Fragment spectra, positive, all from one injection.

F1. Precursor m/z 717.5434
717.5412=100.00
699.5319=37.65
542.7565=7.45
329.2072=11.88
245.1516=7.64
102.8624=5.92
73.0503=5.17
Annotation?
Unknown. Elutes at 893 s.

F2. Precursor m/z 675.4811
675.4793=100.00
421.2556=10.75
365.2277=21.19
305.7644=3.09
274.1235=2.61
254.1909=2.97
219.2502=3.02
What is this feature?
Unassigned. Elutes at 895 s.

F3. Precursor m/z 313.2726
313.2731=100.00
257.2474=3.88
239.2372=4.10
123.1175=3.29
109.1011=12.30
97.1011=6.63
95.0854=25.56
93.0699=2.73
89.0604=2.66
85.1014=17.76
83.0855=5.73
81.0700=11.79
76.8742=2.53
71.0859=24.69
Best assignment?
The ion is C19H37O3+. Elutes at 902 s.
Assigned peaks: 71.0859 = C5H11+ | 81.0700 = C6H9+ | 83.0855 = C6H11+ | 85.1014 = C6H13+ | 93.0699 = C7H9+ | 95.0854 = C7H11+ | 97.1011 = C7H13+ | 109.1011 = C8H13+ | 123.1175 = C9H15+ | 239.2372 = C16H31O+ | 257.2474 = C16H33O2+ | 313.2731 = C19H37O3+ (precursor)

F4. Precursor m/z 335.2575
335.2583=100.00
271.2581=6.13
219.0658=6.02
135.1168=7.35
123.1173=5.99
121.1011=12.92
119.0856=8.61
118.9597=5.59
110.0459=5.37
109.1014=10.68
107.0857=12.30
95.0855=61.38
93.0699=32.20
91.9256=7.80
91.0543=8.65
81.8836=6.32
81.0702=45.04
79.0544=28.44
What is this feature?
The ion is C21H35O3+. Elutes at 906 s.
Assigned peaks: 79.0544 = C6H7+ | 81.0702 = C6H9+ | 91.0543 = C7H7+ | 93.0699 = C7H9+ | 95.0855 = C7H11+ | 107.0857 = C8H11+ | 109.1014 = C8H13+ | 119.0856 = C9H11+ | 121.1011 = C9H13+ | 123.1173 = C9H15+ | 135.1168 = C10H15+ | 335.2583 = C21H35O3+ (precursor)

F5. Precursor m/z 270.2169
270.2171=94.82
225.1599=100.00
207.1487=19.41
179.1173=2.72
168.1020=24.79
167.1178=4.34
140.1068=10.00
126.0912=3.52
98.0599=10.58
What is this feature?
Ion C14H28N3O2+, likely [M+H]+ of C14H27N3O2; structure open. Elutes at 902 s.
Assigned peaks: 98.0599 = C5H8NO+ | 140.1068 = C8H14NO+ | 167.1178 = C9H15N2O+ | 168.1020 = C9H14NO2+ | 207.1487 = C12H19N2O+ | 225.1599 = C12H21N2O2+ | 270.2171 = C14H28N3O2+ (precursor)

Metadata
Source: Solanum lycopersicum
Instrument: Q Exactive
This injection: method: Scherzo column, positive ESI, Q Exactive; material: Leaves; extract: methanol-water (1:1)
Title: Tomato Endophyte Positive Mode
